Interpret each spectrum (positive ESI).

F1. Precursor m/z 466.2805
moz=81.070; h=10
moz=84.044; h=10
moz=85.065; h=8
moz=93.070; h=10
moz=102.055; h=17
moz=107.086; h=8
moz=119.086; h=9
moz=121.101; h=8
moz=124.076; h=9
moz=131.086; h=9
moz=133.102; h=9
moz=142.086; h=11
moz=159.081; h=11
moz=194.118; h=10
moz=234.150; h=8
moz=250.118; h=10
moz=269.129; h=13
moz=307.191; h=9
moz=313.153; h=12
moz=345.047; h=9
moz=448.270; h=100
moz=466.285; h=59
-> Not annotated. It comes off at 7.8 min.

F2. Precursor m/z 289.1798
moz=93.070; h=5; label=C7H9+
moz=95.049; h=18; label=C6H7O+
moz=95.086; h=6; label=C7H11+
moz=105.070; h=5; label=C8H9+
moz=107.086; h=6; label=C8H11+
moz=109.065; h=48; label=C7H9O+
moz=109.101; h=19; label=C8H13+
moz=119.086; h=7; label=C9H11+
moz=133.101; h=6; label=C10H13+
moz=135.081; h=7; label=C9H11O+
moz=137.096; h=7; label=C9H13O+
moz=145.101; h=6; label=C11H13+
moz=147.081; h=6; label=C10H11O+
moz=151.076; h=100; label=C9H11O2+
moz=161.096; h=5; label=C11H13O+
moz=173.096; h=6; label=C12H13O+
moz=175.076; h=9; label=C11H11O2+
moz=213.128; h=8; label=C15H17O+ (loss of C3H8O2)
moz=231.138; h=13; label=C15H19O2+ (loss of C3H6O)
moz=233.118; h=7; label=C14H17O3+ (loss of C4H8)
moz=271.170; h=10; label=C18H23O2+ (loss of H2O)
moz=289.180; h=30; label=C18H25O3+ (precursor)
-> Ion formula C18H25O3+; adduct and structure open. Confidence 1.00. It comes off at 7.9 min.

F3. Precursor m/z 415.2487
moz=81.070; h=12; label=C6H9+
moz=93.070; h=13; label=C7H9+
moz=107.086; h=16; label=C8H11+
moz=109.101; h=100; label=C8H13+
moz=119.086; h=17; label=C9H11+
moz=131.086; h=11; label=C10H11+
moz=133.101; h=15; label=C10H13+
moz=137.096; h=11; label=C9H13O+
moz=145.101; h=18; label=C11H13+
moz=149.133; h=12; label=C11H17+
moz=151.076; h=14; label=C9H11O2+
moz=151.112; h=12; label=C10H15O+
moz=161.097; h=12; label=C11H13O+
moz=171.117; h=27; label=C13H15+
moz=173.133; h=19; label=C13H17+
moz=179.107; h=68; label=C11H15O2+
moz=189.128; h=17; label=C13H17O+
moz=199.112; h=33; label=C14H15O+
moz=217.123; h=40; label=C14H17O2+
moz=227.107; h=23; label=C15H15O2+
moz=245.117; h=18; label=C15H17O3+
moz=397.239; h=35; label=C25H33O4+ (loss of H2O)
-> Ion formula C25H35O5+; adduct and structure open. Confidence 1.00. It comes off at 7.9 min.

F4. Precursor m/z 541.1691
moz=89.060; h=3; label=C4H9O2+
moz=95.086; h=1
moz=107.086; h=1
moz=109.065; h=1
moz=121.065; h=1
moz=129.053; h=2; label=C4H10NaO3+
moz=133.101; h=1
moz=135.081; h=1
moz=149.024; h=36; label=C8H5O3+
moz=161.060; h=3; label=C10H9O2+
moz=189.055; h=3; label=C11H9O3+
moz=207.066; h=16; label=C11H11O4+
moz=265.107; h=20; label=C14H17O5+
moz=277.069; h=3; label=C12H14NaO6+
moz=295.118; h=5; label=C15H19O6+
moz=317.100; h=4; label=C15H18NaO6+
moz=335.111; h=12; label=C15H20NaO7+
moz=404.158; h=2
moz=436.181; h=4
moz=447.349; h=1
moz=483.128; h=3
moz=541.169; h=100; label=C26H30NaO11+ (precursor)
-> Ion C26H30NaO11+, likely [M+Na]+ of C26H30O11; structure open. Confidence 0.97. It comes off at 7.9 min.

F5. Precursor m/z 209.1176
moz=79.055; h=4; label=C6H7+
moz=91.054; h=8; label=C7H7+
moz=93.070; h=8; label=C7H9+
moz=105.070; h=7; label=C8H9+
moz=107.086; h=14; label=C8H11+
moz=109.065; h=4; label=C7H9O+
moz=121.101; h=12; label=C9H13+ (loss of C3H4O3)
moz=123.081; h=24; label=C8H11O+ (loss of C4H6O2)
moz=131.086; h=34; label=C10H11+ (loss of C2H6O3)
moz=133.101; h=10; label=C10H13+ (loss of C2H4O3)
moz=135.081; h=11; label=C9H11O+ (loss of C3H6O2)
moz=139.112; h=5; label=C9H15O+ (loss of C3H2O2)
moz=149.060; h=5; label=C9H9O2+ (loss of C3H8O)
moz=149.096; h=25; label=C10H13O+ (loss of C2H4O2)
moz=151.076; h=10; label=C9H11O2+ (loss of C3H6O)
moz=159.081; h=15; label=C11H11O+ (loss of CH6O2)
moz=163.112; h=34; label=C11H15O+ (loss of CH2O2)
moz=167.107; h=40; label=C10H15O2+ (loss of C2H2O)
moz=177.091; h=20; label=C11H13O2+ (loss of CH4O)
moz=191.107; h=100; label=C12H15O2+ (loss of H2O)
moz=191.143; h=6
moz=209.118; h=92; label=C12H17O3+ (precursor)
-> Ion formula C12H17O3+; adduct and structure open. Confidence 1.00. It comes off at 7.9 min.

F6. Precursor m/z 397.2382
moz=81.070; h=7; label=C6H9+
moz=105.070; h=6; label=C8H9+
moz=119.086; h=9; label=C9H11+
moz=131.086; h=8; label=C10H11+
moz=133.101; h=7; label=C10H13+
moz=143.086; h=6; label=C11H11+
moz=145.101; h=9; label=C11H13+
moz=147.081; h=6; label=C10H11O+
moz=151.076; h=14; label=C9H11O2+
moz=159.081; h=10; label=C11H11O+
moz=161.096; h=6; label=C11H13O+
moz=165.091; h=8; label=C10H13O2+
moz=171.117; h=18; label=C13H15+
moz=177.091; h=6; label=C11H13O2+
moz=189.128; h=7; label=C13H17O+
moz=199.112; h=10; label=C14H15O+
moz=207.139; h=6; label=C13H19O2+
moz=217.123; h=7; label=C14H17O2+
moz=242.130; h=6; label=C16H18O2+•
moz=258.022; h=7
moz=379.228; h=6; label=C25H31O3+ (loss of H2O)
moz=397.238; h=100; label=C25H33O4+ (precursor)
-> Ion formula C25H33O4+; adduct and structure open. Likely class: Prenol lipids. Confidence 1.00. It comes off at 7.9 min.

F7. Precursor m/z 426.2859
moz=85.029; h=16; label=C4H5O2+
moz=95.086; h=43; label=C7H11+
moz=101.060; h=100; label=C5H9O2+
moz=105.070; h=16; label=C8H9+
moz=107.086; h=30; label=C8H11+
moz=109.101; h=19; label=C8H13+
moz=119.086; h=25; label=C9H11+
moz=123.081; h=16; label=C8H11O+
moz=137.096; h=25; label=C9H13O+
moz=145.101; h=25; label=C11H13+
moz=151.076; h=21; label=C9H11O2+
moz=154.123; h=27; label=C9H16NO+
moz=155.107; h=39; label=C9H15O2+
moz=159.117; h=77; label=C12H15+
moz=163.076; h=15; label=C10H11O2+
moz=177.128; h=27; label=C12H17O+
moz=187.112; h=15; label=C13H15O+
moz=205.123; h=46; label=C13H17O2+
moz=237.149; h=18; label=C14H21O3+
moz=358.239; h=29; label=C22H32NO3+ (loss of CH8O3)
moz=390.265; h=32; label=C23H36NO4+ (loss of 2 H2O)
moz=408.275; h=26; label=C23H38NO5+ (loss of H2O)
-> Ion C23H40NO6+, likely [M+H]+ of C23H39NO6; structure open. Confidence 0.83. It comes off at 7.9 min.

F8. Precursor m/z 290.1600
moz=83.049; h=100; label=C5H7O+
moz=87.044; h=48; label=C4H7O2+
moz=93.070; h=4
moz=101.060; h=23; label=C5H9O2+
moz=107.086; h=3
moz=121.065; h=6; label=C8H9O+
moz=149.060; h=5; label=C9H9O2+
moz=155.071; h=58; label=C8H11O3+
moz=163.112; h=7; label=C11H15O+
moz=169.086; h=62; label=C9H13O3+
moz=173.081; h=30; label=C8H13O4+
moz=181.087; h=5; label=C10H13O3+
moz=187.097; h=7; label=C9H15O4+
moz=191.108; h=4
moz=195.138; h=5; label=C12H19O2+ (loss of CH5NO4)
moz=223.133; h=4
moz=230.117; h=6
moz=255.123; h=10; label=C13H19O5+ (loss of H2O + NH3)
moz=258.112; h=11
moz=259.121; h=3
moz=273.134; h=37; label=C13H21O6+ (loss of NH3)
moz=290.160; h=8; label=C13H24NO6+ (precursor)
-> Ion C13H24NO6+, likely [M+NH4]+ of C13H20O6; structure open. Confidence 0.97. It comes off at 8.0 min.
Structure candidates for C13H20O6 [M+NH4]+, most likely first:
- 0.10 CC1CCC(=O)OC(C)CC(=O)OC(C)CC(=O)O1 (in silico)
- 0.09 CCC1CC(=O)OC(C)CC(=O)OC(C)CC(=O)O1
- 0.81 something else

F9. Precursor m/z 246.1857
moz=91.054; h=5; label=C7H7+
moz=105.070; h=12; label=C8H9+
moz=116.107; h=5; label=C6H14NO+
moz=119.086; h=11; label=C9H11+
moz=131.086; h=34; label=C10H11+
moz=145.101; h=13; label=C11H13+
moz=147.117; h=100; label=C11H15+ (loss of C5H9NO)
moz=151.112; h=4
moz=173.096; h=6; label=C12H13O+ (loss of C4H11N)
moz=179.107; h=5
moz=185.084; h=4
moz=200.107; h=5
moz=215.129; h=5
moz=228.102; h=31
moz=246.186; h=36; label=C16H24NO+ (precursor)
-> Ion formula C16H24NO+; adduct and structure open. Confidence 1.00. It comes off at 8.0 min.

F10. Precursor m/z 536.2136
moz=89.060; h=11; label=C4H9O2+
moz=149.024; h=100; label=C8H5O3+
moz=161.061; h=4
moz=185.098; h=3
moz=189.055; h=5; label=C11H9O3+
moz=193.050; h=14; label=C10H9O4+
moz=207.066; h=50; label=C11H11O4+
moz=251.091; h=4; label=C13H15O5+
moz=265.107; h=11; label=C14H17O5+
moz=295.118; h=28; label=C15H19O6+
moz=501.176; h=5; label=C26H29O10+ (loss of H2O + NH3)
-> Ion C26H34NO11+, likely [M+NH4]+ of C26H30O11; structure open. Confidence 0.98. It comes off at 8.0 min.

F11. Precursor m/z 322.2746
moz=84.045; h=4; label=C4H6NO+
moz=84.081; h=9; label=C5H10N+
moz=98.060; h=11; label=C5H8NO+
moz=101.060; h=96; label=C5H9O2+
moz=107.049; h=6; label=C7H7O+
moz=116.071; h=15; label=C5H10NO2+
moz=118.086; h=67; label=C5H12NO2+
moz=129.055; h=4
moz=130.087; h=47; label=C6H12NO2+
moz=134.097; h=5; label=C9H12N+
moz=135.044; h=9; label=C8H7O2+
moz=152.107; h=7; label=C9H14NO+
moz=166.159; h=8; label=C11H20N+
moz=184.134; h=64; label=C10H18NO2+
moz=186.149; h=48; label=C10H20NO2+
moz=198.149; h=20; label=C11H20NO2+
moz=233.117; h=4
moz=252.196; h=46; label=C15H26NO2+ (loss of C5H10)
moz=254.212; h=100; label=C15H28NO2+ (loss of C5H8)
moz=290.140; h=4
moz=305.175; h=4
moz=322.275; h=94; label=C20H36NO2+ (precursor)
-> Ion formula C20H36NO2+; adduct and structure open. Confidence 0.95. It comes off at 8.0 min.

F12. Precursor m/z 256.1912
moz=164.107; h=9
moz=206.154; h=37; label=C13H20NO+ (loss of CH6O2)
moz=224.165; h=100; label=C13H22NO2+ (loss of CH4O)
-> Ion C14H26NO3+, likely [M+H]+ of C14H25NO3; structure open. Confidence 0.96. It comes off at 8.0 min.

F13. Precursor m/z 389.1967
moz=81.070; h=4; label=C6H9+
moz=93.070; h=4
moz=95.049; h=4
moz=95.086; h=4; label=C7H11+
moz=107.086; h=5; label=C8H11+
moz=109.065; h=5; label=C7H9O+
moz=119.086; h=4
moz=121.065; h=4
moz=123.081; h=5; label=C8H11O+
moz=133.101; h=4
moz=145.101; h=4; label=C11H13+
moz=149.024; h=14; label=C8H5O3+
moz=151.076; h=4
moz=153.055; h=35; label=C8H9O3+
moz=153.091; h=26; label=C9H13O2+
moz=173.133; h=4; label=C13H17+
moz=177.056; h=4
moz=181.050; h=100; label=C9H9O4+
moz=191.143; h=40; label=C13H19O+
moz=209.154; h=95; label=C13H21O2+
moz=357.171; h=18; label=C21H25O5+ (loss of CH4O)
moz=389.194; h=17; label=C22H29O6+ (precursor)
-> Ion formula C22H29O6+; adduct and structure open. Confidence 0.99. It comes off at 8.0 min.

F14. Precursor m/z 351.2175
moz=81.070; h=62; label=C6H9+
moz=93.070; h=56; label=C7H9+
moz=95.049; h=44; label=C6H7O+
moz=95.086; h=61; label=C7H11+
moz=105.070; h=51; label=C8H9+
moz=107.086; h=84; label=C8H11+
moz=109.065; h=46; label=C7H9O+
moz=109.101; h=71; label=C8H13+
moz=119.086; h=52; label=C9H11+
moz=121.101; h=52; label=C9H13+
moz=123.081; h=50; label=C8H11O+
moz=131.086; h=47; label=C10H11+
moz=133.101; h=48; label=C10H13+
moz=145.101; h=62; label=C11H13+
moz=151.076; h=51; label=C9H11O2+
moz=157.102; h=45; label=C12H13+
moz=159.117; h=49; label=C12H15+
moz=235.133; h=76; label=C14H19O3+
moz=273.149; h=52; label=C17H21O3+ (loss of C3H10O2)
moz=319.155; h=50
moz=333.206; h=54; label=C20H29O4+ (loss of H2O)
moz=351.216; h=100; label=C20H31O5+ (precursor)
-> Ion formula C20H31O5+; adduct and structure open. Confidence 1.00. It comes off at 8.0 min.

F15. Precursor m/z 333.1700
moz=81.070; h=24; label=C6H9+
moz=93.070; h=27; label=C7H9+
moz=95.086; h=31; label=C7H11+
moz=107.049; h=55; label=C7H7O+
moz=107.086; h=36; label=C8H11+
moz=109.101; h=28; label=C8H13+
moz=119.086; h=37; label=C9H11+
moz=121.101; h=30; label=C9H13+
moz=133.101; h=29; label=C10H13+
moz=137.096; h=27; label=C9H13O+
moz=145.102; h=30; label=C11H13+
moz=151.076; h=25; label=C9H11O2+
moz=161.096; h=38; label=C11H13O+
moz=163.112; h=24; label=C11H15O+
moz=255.139; h=43; label=C17H19O2+ (loss of C2H6O3)
moz=273.149; h=32; label=C17H21O3+ (loss of C2H4O2)
moz=287.201; h=24
moz=301.144; h=71; label=C18H21O4+ (loss of CH4O)
moz=315.159; h=29; label=C19H23O4+ (loss of H2O)
moz=315.196; h=43
moz=319.155; h=46; label=C18H23O5+ (loss of CH2)
moz=333.168; h=100; label=C19H25O5+ (precursor)
-> Ion formula C19H25O5+; adduct and structure open. Confidence 0.99. It comes off at 8.0 min.

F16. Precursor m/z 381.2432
moz=81.070; h=6; label=C6H9+
moz=93.070; h=6; label=C7H9+
moz=95.049; h=17; label=C6H7O+
moz=105.070; h=8; label=C8H9+
moz=109.065; h=6; label=C7H9O+
moz=119.086; h=9; label=C9H11+
moz=131.086; h=8; label=C10H11+
moz=133.101; h=9; label=C10H13+
moz=143.086; h=7; label=C11H11+
moz=145.101; h=13; label=C11H13+
moz=147.081; h=11; label=C10H11O+
moz=151.076; h=12; label=C9H11O2+
moz=157.102; h=7; label=C12H13+
moz=159.117; h=6; label=C12H15+
moz=161.096; h=13; label=C11H13O+
moz=165.091; h=7; label=C10H13O2+
moz=171.117; h=6; label=C13H15+
moz=173.096; h=24; label=C12H13O+
moz=173.133; h=7; label=C13H17+
moz=183.117; h=7; label=C14H15+
moz=201.128; h=7; label=C14H17O+
moz=381.243; h=100; label=C25H33O3+ (precursor)
-> Ion formula C25H33O3+; adduct and structure open. Confidence 0.96. It comes off at 8.1 min.

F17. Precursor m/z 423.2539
moz=81.070; h=8; label=C6H9+
moz=93.070; h=10; label=C7H9+
moz=105.070; h=12; label=C8H9+
moz=107.086; h=9; label=C8H11+
moz=119.086; h=12; label=C9H11+
moz=121.101; h=7; label=C9H13+
moz=131.086; h=7; label=C10H11+
moz=143.086; h=10; label=C11H11+
moz=145.101; h=17; label=C11H13+
moz=147.081; h=7; label=C10H11O+
moz=151.076; h=16; label=C9H11O2+
moz=157.102; h=15; label=C12H13+
moz=159.117; h=9; label=C12H15+
moz=165.091; h=13; label=C10H13O2+
moz=169.101; h=11; label=C13H13+
moz=171.117; h=9; label=C13H15+
moz=197.096; h=7; label=C14H13O+
moz=197.133; h=14; label=C15H17+
moz=215.107; h=7; label=C14H15O2+
moz=221.154; h=10; label=C14H21O2+
moz=286.193; h=7; label=C19H26O2+•
moz=423.254; h=100; label=C27H35O4+ (precursor)
-> Ion formula C27H35O4+; adduct and structure open. Confidence 0.97. It comes off at 8.1 min.

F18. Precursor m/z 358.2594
moz=79.055; h=45; label=C6H7+
moz=81.070; h=62; label=C6H9+
moz=91.054; h=57; label=C7H7+
moz=93.070; h=53; label=C7H9+
moz=95.086; h=53; label=C7H11+
moz=105.070; h=42; label=C8H9+
moz=107.086; h=71; label=C8H11+
moz=119.086; h=56; label=C9H11+
moz=121.101; h=87; label=C9H13+
moz=123.081; h=43; label=C8H11O+
moz=131.086; h=59; label=C10H11+
moz=133.101; h=86; label=C10H13+
moz=135.081; h=41; label=C9H11O+
moz=145.101; h=41; label=C11H13+
moz=147.117; h=65; label=C11H15+
moz=149.096; h=52; label=C10H13O+
moz=153.091; h=40; label=C9H13O2+
moz=157.101; h=73; label=C12H13+
moz=161.097; h=46; label=C11H13O+
moz=175.112; h=100; label=C12H15O+
moz=255.174; h=42; label=C18H23O+
moz=273.185; h=53; label=C18H25O2+ (loss of CH11NO3)
-> Ion formula C19H36NO5+; adduct and structure open. Confidence 1.00. It comes off at 8.1 min.

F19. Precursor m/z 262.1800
moz=79.055; h=5; label=C6H7+
moz=81.070; h=12; label=C6H9+
moz=83.049; h=15; label=C5H7O+
moz=91.054; h=17; label=C7H7+
moz=93.070; h=5; label=C7H9+
moz=95.049; h=18; label=C6H7O+
moz=105.070; h=14; label=C8H9+
moz=107.049; h=5; label=C7H7O+
moz=117.070; h=11; label=C9H9+
moz=119.086; h=43; label=C9H11+
moz=121.065; h=5; label=C8H9O+
moz=129.070; h=13; label=C10H9+
moz=142.087; h=6; label=C7H12NO2+
moz=143.086; h=25; label=C11H11+
moz=145.101; h=35; label=C11H13+
moz=147.081; h=100; label=C10H11O+
moz=161.096; h=6; label=C11H13O+
moz=163.112; h=20; label=C11H15O+ (loss of C5H9NO)
moz=189.091; h=7; label=C12H13O2+ (loss of C4H11N)
moz=244.134; h=5
moz=244.170; h=6; label=C16H22NO+ (loss of H2O)
moz=262.183; h=9; label=C16H24NO2+ (precursor)
-> Ion formula C16H24NO2+; adduct and structure open. Confidence 1.00. It comes off at 8.1 min.

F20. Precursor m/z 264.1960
moz=79.055; h=52; label=C6H7+
moz=81.070; h=10; label=C6H9+
moz=91.054; h=14; label=C7H7+
moz=93.070; h=16; label=C7H9+
moz=105.070; h=24; label=C8H9+
moz=107.086; h=57; label=C8H11+
moz=119.086; h=17; label=C9H11+
moz=120.081; h=100; label=C8H10N+
moz=121.101; h=8; label=C9H13+
moz=131.086; h=38; label=C10H11+
moz=142.087; h=9; label=C7H12NO2+
moz=145.101; h=17; label=C11H13+
moz=147.117; h=77; label=C11H15+
moz=149.096; h=17; label=C10H13O+
moz=165.128; h=10; label=C11H17O+ (loss of C5H9NO)
moz=170.118; h=41; label=C9H16NO2+ (loss of C7H10)
moz=173.096; h=6
moz=180.102; h=52; label=C10H14NO2+ (loss of C6H12)
moz=204.138; h=6; label=C13H18NO+ (loss of C3H8O)
moz=225.044; h=11
moz=246.185; h=13; label=C16H24NO+ (loss of H2O)
moz=264.197; h=17; label=C16H26NO2+ (precursor)
-> Ion formula C16H26NO2+; adduct and structure open. Confidence 1.00. It comes off at 8.2 min.

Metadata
Source given for the study: environmental samples
Instrument: Q Exactive
Study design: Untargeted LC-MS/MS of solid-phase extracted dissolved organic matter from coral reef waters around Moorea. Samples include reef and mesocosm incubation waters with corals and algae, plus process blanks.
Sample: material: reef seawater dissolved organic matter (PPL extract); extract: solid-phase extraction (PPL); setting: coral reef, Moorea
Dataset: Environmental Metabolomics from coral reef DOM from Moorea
